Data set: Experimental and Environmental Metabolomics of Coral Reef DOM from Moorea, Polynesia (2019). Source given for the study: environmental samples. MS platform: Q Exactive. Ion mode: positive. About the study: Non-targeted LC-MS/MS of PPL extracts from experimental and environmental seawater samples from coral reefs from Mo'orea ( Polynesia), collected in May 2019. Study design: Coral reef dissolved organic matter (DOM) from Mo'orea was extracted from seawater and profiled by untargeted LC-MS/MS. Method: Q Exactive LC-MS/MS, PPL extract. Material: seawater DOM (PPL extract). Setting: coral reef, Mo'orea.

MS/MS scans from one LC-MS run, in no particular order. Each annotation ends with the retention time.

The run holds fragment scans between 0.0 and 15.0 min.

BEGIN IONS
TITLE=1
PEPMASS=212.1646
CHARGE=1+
212.165 100 C12H22NO2+ (precursor)
166.159 86 C11H20N+ (loss of CH2O2)
149.133 65 C11H17+ (loss of CH5NO2)
83.086 36 C6H11+
81.070 29 C6H9+
93.070 27 C7H9+
107.086 25 C8H11+
167.143 23 C11H19O+ (loss of CH3NO)
194.154 17 C12H20NO+ (loss of H2O)
121.101 16 C9H13+ (loss of C3H9NO2)
95.086 14 C7H11+
184.170 14 C11H22NO+ (loss of CO)
97.065 13 C6H9O+
111.081 13 C7H11O+
END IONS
Composition C12H22NO2+; not identified further. Estimated probability 1.00. tR 8.4 min.

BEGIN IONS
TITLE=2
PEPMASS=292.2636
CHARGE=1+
292.263 100 C19H34NO+ (precursor)
180.138 13 C11H18NO+
135.080 6 C9H11O+
247.206 5 C17H27O+ (loss of C2H7N)
113.132 1 C8H17+
233.191 1 C16H25O+ (loss of C3H9N)
191.143 1 C13H19O+
END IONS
Likely formula C19H33NO ([M+H]+, ion C19H34NO+). Estimated probability 0.98. tR 8.5 min.

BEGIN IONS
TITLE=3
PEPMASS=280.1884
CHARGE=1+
280.189 100 C14H27NNaO3+ (precursor)
95.086 1 C7H11+
109.101 1 C8H13+
81.070 1 C6H9+
123.117 1 C9H15+
83.086 1 C6H11+
END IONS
Likely formula C14H27NO3 ([M+Na]+, ion C14H27NNaO3+). Another ion of the same compound would help confirm this. Estimated probability 0.92. tR 9.2 min.

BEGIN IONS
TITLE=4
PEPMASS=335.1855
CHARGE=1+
335.185 100 C19H27O5+ (precursor)
317.175 87 C19H25O4+ (loss of H2O)
317.211 64
109.101 55 C8H13+
145.101 52 C11H13+
271.170 50 C18H23O2+ (loss of CH2O2 + H2O)
95.086 50 C7H11+
123.080 49 C8H11O+
99.044 47 C5H7O2+
107.086 46 C8H11+
299.164 46 C19H23O3+ (loss of 2 H2O)
119.086 45 C9H11+
257.154 43 C17H21O2+ (loss of C2H6O3)
121.101 43 C9H13+
END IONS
Composition C19H27O5+; not identified further. Estimated probability 1.00. tR 8.5 min.

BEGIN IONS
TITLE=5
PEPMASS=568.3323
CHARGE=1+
99.044 100 C5H7O2+
133.086 33 C6H13O3+
89.060 24 C4H9O2+
303.181 12 C15H27O6+
401.217 9
99.081 6 C6H11O+
81.070 6 C6H9+
87.044 5 C4H7O2+
143.070 5 C7H11O3+
231.159 4
151.097 3
231.122 2
END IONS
Likely formula C26H46O12 ([M+NH4]+, ion C26H50NO12+). Estimated probability 0.98. tR 8.4 min.

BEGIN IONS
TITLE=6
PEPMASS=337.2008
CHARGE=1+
337.201 100 C19H29O5+ (precursor)
235.133 88 C14H19O3+
151.076 32 C9H11O2+
97.029 27 C5H5O2+
207.138 16 C13H19O2+
189.128 12 C13H17O+
305.175 11 C18H25O4+ (loss of CH4O)
319.191 9 C19H27O4+ (loss of H2O)
153.091 8 C9H13O2+
175.112 8 C12H15O+
133.101 8 C10H13+
217.123 7 C14H17O2+
123.081 6 C8H11O+
319.154 6
END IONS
Composition C19H29O5+; not identified further. Estimated probability 1.00. tR 8.0 min.

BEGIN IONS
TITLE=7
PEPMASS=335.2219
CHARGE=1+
317.211 100 C20H29O3+ (loss of H2O)
305.211 55 C19H29O3+ (loss of CH2O)
335.221 54 C20H31O4+ (precursor)
299.200 45 C20H27O2+ (loss of 2 H2O)
243.138 40
173.133 37 C13H17+
205.122 31 C13H17O2+
219.138 30 C14H19O2+
217.123 25 C14H17O2+
95.087 23
159.117 20 C12H15+
171.117 20 C13H15+
199.148 20 C15H19+
167.070 17 C9H11O3+
END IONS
Composition C20H31O4+; not identified further. Estimated probability 1.00. tR 8.2 min.

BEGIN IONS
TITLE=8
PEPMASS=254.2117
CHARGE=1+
254.212 100 C15H28NO2+ (precursor)
208.206 53 C14H26N+ (loss of CH2O2)
95.086 40 C7H11+
109.101 28 C8H13+
121.101 23 C9H13+
81.070 22 C6H9+
135.117 21 C10H15+
152.144 20 C10H18N+
83.086 19 C6H11+
236.201 19 C15H26NO+ (loss of H2O)
191.180 16 C14H23+ (loss of CH5NO2)
138.128 16 C9H16N+
93.070 14 C7H9+
107.086 14 C8H11+
END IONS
Composition C15H28NO2+; not identified further. Estimated probability 0.99. tR 8.9 min.

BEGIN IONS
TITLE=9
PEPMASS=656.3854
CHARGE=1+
99.044 100 C5H7O2+
89.060 27 C4H9O2+
133.086 18 C6H13O3+
357.191 7 C18H29O7+
177.112 5 C8H17O4+
99.080 4 C6H11O+
81.070 4 C6H9+
87.044 4 C4H7O2+
401.218 3
143.071 2
435.260 2
391.234 2
END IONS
Likely formula C30H54O14 ([M+NH4]+, ion C30H58NO14+). Estimated probability 0.99. tR 8.5 min.

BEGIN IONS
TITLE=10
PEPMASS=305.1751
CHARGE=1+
305.175 100 C18H25O4+ (precursor)
287.165 50 C18H23O3+ (loss of H2O)
129.018 42 C5H5O4+
245.154 29 C16H21O2+ (loss of C2H4O2)
259.170 24 C17H23O2+ (loss of CH2O2)
157.101 21 C12H13+
171.117 21 C13H15+
227.143 21 C16H19O+ (loss of C2H6O3)
159.117 20 C12H15+
185.133 20 C14H17+
145.101 19 C11H13+
133.101 18 C10H13+
269.154 18 C18H21O2+ (loss of 2 H2O)
151.076 18 C9H11O2+
END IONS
Composition C18H25O4+; not identified further. Estimated probability 1.00. tR 8.1 min.

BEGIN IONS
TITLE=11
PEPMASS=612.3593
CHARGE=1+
99.044 100 C5H7O2+
89.060 26 C4H9O2+
133.086 24 C6H13O3+
357.191 11
99.081 6 C6H11O+
81.070 5 C6H9+
391.233 4 C19H35O8+
87.044 4 C4H7O2+
177.112 3
END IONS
Likely formula C28H50O13 ([M+NH4]+, ion C28H54NO13+). Estimated probability 0.99. tR 8.5 min.

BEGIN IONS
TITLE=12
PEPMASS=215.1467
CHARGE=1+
215.147 100 C12H23OS+ (precursor)
109.101 13 C8H13+
95.086 11 C7H11+
83.086 8 C6H11+
77.006 7 C2H5OS+
165.164 5 C12H21+ (loss of H2OS)
81.070 4 C6H9+
91.021 4 C3H7OS+
97.101 3 C7H13+
123.117 3 C9H15+ (loss of C3H8OS)
105.037 2 C4H9OS+
125.133 1 C9H17+ (loss of C3H6OS)
111.117 1 C8H15+
139.148 1 C10H19+ (loss of C2H4OS)
END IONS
Likely formula C12H22OS ([M+H]+, ion C12H23OS+). Estimated probability 0.92. tR 8.1 min.

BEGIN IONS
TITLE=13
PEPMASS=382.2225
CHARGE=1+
197.154 100 C12H21O2+
347.186 76 C20H27O5+ (loss of H2O + NH3)
89.060 64 C4H9O2+
365.197 50 C20H29O6+ (loss of NH3)
177.112 30 C8H17O4+
301.180 27 C19H25O3+ (loss of CH7NO3)
133.086 22 C6H13O3+
319.191 21 C19H27O4+ (loss of CH5NO2)
329.175 19 C20H25O4+ (loss of 2 H2O + NH3)
273.185 14 C18H25O2+
287.165 14 C18H23O3+ (loss of C2H9NO3)
333.170 13 C19H25O5+ (loss of CH7NO)
195.122 13 C8H19O5+
283.170 11 C19H23O2+ (loss of CH9NO4)
END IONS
Likely formula C20H28O6 ([M+NH4]+, ion C20H32NO6+). Estimated probability 0.99. tR 8.2 min.

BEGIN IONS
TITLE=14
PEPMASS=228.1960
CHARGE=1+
95.086 100 C7H11+
175.148 69 C13H19+ (loss of 2 H2O + NH3)
109.101 61 C8H13+
81.070 41 C6H9+
83.086 37 C6H11+
193.159 29 C13H21O+ (loss of H2O + NH3)
97.101 26 C7H13+
133.101 23 C10H13+ (loss of C3H13NO2)
119.086 20 C9H11+
228.197 14 C13H26NO2+ (precursor)
147.117 12 C11H15+ (loss of C2H11NO2)
93.070 12 C7H9+
151.148 12 C11H19+ (loss of C2H7NO2)
178.167 11
END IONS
Composition C13H26NO2+; not identified further. Estimated probability 1.00. tR 8.4 min.

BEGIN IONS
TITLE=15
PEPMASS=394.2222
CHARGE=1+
359.186 100 C21H27O5+ (loss of H2O + NH3)
377.196 84 C21H29O6+ (loss of NH3)
331.191 61 C20H27O4+ (loss of CH5NO2)
313.180 47 C20H25O3+ (loss of CH7NO3)
377.158 40
341.175 39 C21H25O4+ (loss of 2 H2O + NH3)
299.165 37 C19H23O3+ (loss of C2H9NO3)
359.148 33
271.170 29 C18H23O2+
345.170 27 C20H25O5+ (loss of CH7NO)
192.138 27 C12H18NO+
285.185 27 C19H25O2+
331.153 25 C19H23O5+ (loss of C2H9NO)
394.224 21 C21H32NO6+ (precursor)
END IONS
Composition C21H32NO6+; not identified further. Estimated probability 1.00. tR 8.0 min.

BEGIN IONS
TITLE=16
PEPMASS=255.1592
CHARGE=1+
195.138 100 C12H19O2+ (loss of C2H4O2)
109.101 17 C8H13+
139.076 13 C8H11O2+
149.133 12 C11H17+
151.148 11 C11H19+
255.160 9 C14H23O4+ (precursor)
167.143 8 C11H19O+ (loss of C3H4O3)
95.086 6 C7H11+
137.096 6 C9H13O+
125.096 5 C8H13O+
123.117 4 C9H15+
135.081 4 C9H11O+
191.143 4 C13H19O+ (loss of CH2O2 + H2O)
193.159 4
END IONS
Composition C14H23O4+; not identified further. Estimated probability 0.99. tR 8.6 min.

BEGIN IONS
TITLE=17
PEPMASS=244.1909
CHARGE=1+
212.165 100 C12H22NO2+ (loss of CH4O)
149.133 27 C11H17+ (loss of C2H9NO3)
166.159 19 C11H20N+ (loss of C2H6O3)
167.143 14 C11H19O+ (loss of C2H7NO2)
107.086 9 C8H11+
194.154 9 C12H20NO+ (loss of CH6O2)
83.086 8 C6H11+
81.070 7 C6H9+
93.070 6 C7H9+
213.112 6
121.101 5 C9H13+
159.117 5 C12H15+ (loss of CH11NO3)
184.170 5 C11H22NO+ (loss of C2H4O2)
109.101 4 C8H13+
END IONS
Likely formula C13H25NO3 ([M+H]+, ion C13H26NO3+). Estimated probability 0.99. tR 8.4 min.

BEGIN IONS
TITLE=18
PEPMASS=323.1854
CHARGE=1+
305.175 100 C18H25O4+ (loss of H2O)
227.143 100 C16H19O+ (loss of C2H8O4)
245.154 94 C16H21O2+ (loss of C2H6O3)
273.148 87 C17H21O3+ (loss of CH6O2)
287.165 82 C18H23O3+ (loss of 2 H2O)
185.133 82 C14H17+
231.102 77
323.185 76 C18H27O5+ (precursor)
145.101 73 C11H13+
159.117 73 C12H15+
199.148 71 C15H19+
157.101 67 C12H13+
255.138 65 C17H19O2+ (loss of CH8O3)
133.101 64 C10H13+
END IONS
Likely formula C18H26O5 ([M+H]+, ion C18H27O5+). Estimated probability 0.87. tR 8.1 min.

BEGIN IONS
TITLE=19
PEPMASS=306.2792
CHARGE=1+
306.280 100 C20H36NO+ (precursor)
85.101 17 C6H13+
180.138 13 C11H18NO+
135.081 4 C9H11O+
261.222 4 C18H29O+ (loss of C2H7N)
129.091 2
177.127 1 C12H17O+
247.206 1 C17H27O+ (loss of C3H9N)
127.148 1 C9H19+
289.181 1
169.123 1
191.143 1 C13H19O+
END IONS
Likely formula C20H35NO ([M+H]+, ion C20H36NO+). Estimated probability 0.80. tR 9.1 min.

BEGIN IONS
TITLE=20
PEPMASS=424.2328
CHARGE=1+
389.197 100 C22H29O6+ (loss of H2O + NH3)
407.211 57
311.165 52 C20H23O3+
371.186 49 C22H27O5+ (loss of 2 H2O + NH3)
329.175 49 C20H25O4+ (loss of C2H9NO3)
347.186 43 C20H27O5+ (loss of C2H7NO2)
283.170 41 C19H23O2+
343.191 39 C21H27O4+ (loss of CH7NO3)
357.171 34 C21H25O5+ (loss of CH9NO2)
361.202 32 C21H29O5+ (loss of CH5NO2)
95.086 27 C7H11+
375.181 27 C21H27O6+ (loss of CH7NO)
93.070 25 C7H9+
119.086 25 C9H11+
END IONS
Likely formula C22H30O7 ([M+NH4]+, ion C22H34NO7+). Estimated probability 0.96. tR 8.1 min.

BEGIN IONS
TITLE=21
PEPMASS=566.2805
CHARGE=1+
155.070 100 C8H11O3+
83.049 76 C5H7O+
87.044 52 C4H7O2+
169.086 34 C9H13O3+
173.081 29 C8H13O4+
259.118 23 C12H19O6+
101.060 23 C5H9O2+
273.135 14
191.092 11 C8H15O5+
359.172 9 C17H27O8+
105.055 9 C4H9O3+
255.121 9
187.097 8 C9H15O4+
172.097 8 C8H14NO3+
END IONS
Likely formula C25H40O13 ([M+NH4]+, ion C25H44NO13+). Estimated probability 0.98. tR 8.7 min.

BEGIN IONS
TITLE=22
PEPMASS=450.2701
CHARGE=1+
215.128 100 C11H19O4+
161.081 73 C7H13O4+
111.044 62 C6H7O2+
143.070 60 C7H11O3+
129.055 48 C6H9O3+
201.112 39 C10H17O4+
101.060 22 C5H9O2+
147.065 21 C6H11O4+
183.102 20 C10H15O3+
115.075 18 C6H11O2+
231.123 18 C11H19O5+
213.112 12 C11H17O4+
361.186 11 C17H29O8+ (loss of C4H11NO)
415.234 11 C21H35O8+ (loss of H2O + NH3)
END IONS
Likely formula C21H36O9 ([M+NH4]+, ion C21H40NO9+). Estimated probability 0.96. tR 8.9 min.

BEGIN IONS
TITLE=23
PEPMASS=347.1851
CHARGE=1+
347.185 100 C20H27O5+ (precursor)
329.175 55 C20H25O4+ (loss of H2O)
283.169 30 C19H23O2+ (loss of CH2O2 + H2O)
301.180 27 C19H25O3+ (loss of CH2O2)
269.154 26 C18H21O2+ (loss of C2H6O3)
287.164 24 C18H23O3+ (loss of C2H4O2)
311.164 23 C20H23O3+ (loss of 2 H2O)
107.086 21 C8H11+
145.102 21 C11H13+
81.070 20 C6H9+
129.018 20 C5H5O4+
95.086 19 C7H11+
119.086 18 C9H11+
135.080 17 C9H11O+
END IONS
Composition C20H27O5+; not identified further. Estimated probability 0.99. tR 8.0 min.

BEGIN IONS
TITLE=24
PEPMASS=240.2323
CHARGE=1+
240.233 100 C15H30NO+ (precursor)
95.086 9 C7H11+
109.101 4 C8H13+
81.070 4 C6H9+
183.175 3 C12H23O+ (loss of C3H7N)
158.191 3 C10H24N+ (loss of C5H6O)
83.086 3 C6H11+
190.167 2
121.101 2 C9H13+
85.101 1 C6H13+
187.149 1
223.170 1
93.070 1 C7H9+
97.101 1 C7H13+
END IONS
Composition C15H30NO+; not identified further. Estimated probability 1.00. tR 8.6 min.

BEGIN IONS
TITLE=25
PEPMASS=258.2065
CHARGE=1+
226.180 100 C13H24NO2+ (loss of CH4O)
180.175 28 C12H22N+ (loss of C2H6O3)
163.148 26 C12H19+ (loss of C2H9NO3)
81.070 12 C6H9+
181.159 12 C12H21O+ (loss of C2H7NO2)
208.170 12 C13H22NO+ (loss of CH6O2)
95.086 10 C7H11+
107.085 10 C8H11+
173.133 10 C13H17+ (loss of CH11NO3)
83.086 9 C6H11+
121.101 8 C9H13+
97.101 7 C7H13+
93.070 5 C7H9+
198.185 4 C12H24NO+ (loss of C2H4O2)
END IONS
Composition C14H28NO3+; not identified further. Likely class: Fatty Acyls. Estimated probability 1.00. tR 9.1 min.

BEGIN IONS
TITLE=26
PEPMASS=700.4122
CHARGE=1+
99.044 100 C5H7O2+
89.060 22 C4H9O2+
133.086 16 C6H13O3+
99.081 5 C6H11O+
143.070 4 C7H11O3+
445.243 4
81.070 4
87.044 4
177.113 3
391.232 3
231.123 3
END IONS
Likely formula C32H58O15 ([M+NH4]+, ion C32H62NO15+). Estimated probability 0.99. tR 8.5 min.

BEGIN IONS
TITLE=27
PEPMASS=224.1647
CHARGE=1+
224.165 100 C13H22NO2+ (precursor)
206.154 64 C13H20NO+ (loss of H2O)
164.107 20 C10H14NO+ (loss of C3H8O)
178.123 4 C11H16NO+ (loss of C2H6O)
152.107 3 C9H14NO+ (loss of C4H8O)
163.099 3
150.091 3 C9H12NO+ (loss of C4H10O)
136.076 2
180.138 1
END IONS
Likely formula C13H21NO2 ([M+H]+, ion C13H22NO2+). Estimated probability 0.86. tR 8.1 min.

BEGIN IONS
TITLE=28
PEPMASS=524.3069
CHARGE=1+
99.044 100 C5H7O2+
133.086 33 C6H13O3+
89.060 24 C4H9O2+
303.181 13 C15H27O6+
357.192 11
81.070 8 C6H9+
99.081 5 C6H11O+
87.044 5 C4H7O2+
231.158 4
107.086 3
95.086 2
83.086 2
109.065 2
155.106 2
END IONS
Likely formula C24H42O11 ([M+NH4]+, ion C24H46NO11+). Estimated probability 0.97. tR 8.4 min.

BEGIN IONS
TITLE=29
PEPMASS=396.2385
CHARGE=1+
347.186 100 C20H27O5+ (loss of CH7NO)
221.154 21 C14H21O2+
159.117 13 C12H15+
121.101 10 C9H13+
247.133 10 C15H19O3+
229.123 9
245.154 9 C16H21O2+
205.122 8 C13H17O2+
201.127 8 C14H17O+
361.201 8 C21H29O5+ (loss of H2O + NH3)
287.165 8 C18H23O3+
329.174 7 C20H25O4+ (loss of CH9NO2)
269.154 6 C18H21O2+
259.169 6 C17H23O2+
END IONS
Likely formula C21H30O6 ([M+NH4]+, ion C21H34NO6+). Estimated probability 0.99. tR 8.7 min.

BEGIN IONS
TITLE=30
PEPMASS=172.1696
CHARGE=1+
172.170 100 C10H22NO+ (precursor)
116.107 18 C6H14NO+ (loss of C4H8)
130.159 18 C8H20N+ (loss of C2H2O)
109.101 1 C8H13+ (loss of C2H9NO)
END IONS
Likely formula C10H21NO ([M+H]+, ion C10H22NO+). Likely class: Carboxylic acids and derivatives. Estimated probability 0.98. tR 8.5 min.
Chance of each structure for C10H21NO [M+H]+: N,N-Dibutylacetamide, CCCCN(CCCC)C(C)=O: 17% | something else: 83%

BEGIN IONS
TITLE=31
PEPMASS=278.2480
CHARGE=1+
233.190 100 C16H25O+ (loss of C2H7N)
278.249 57 C18H32NO+ (precursor)
163.112 4 C11H15O+
177.127 2
END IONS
Composition C18H32NO+; not identified further. Estimated probability 1.00. tR 8.2 min.
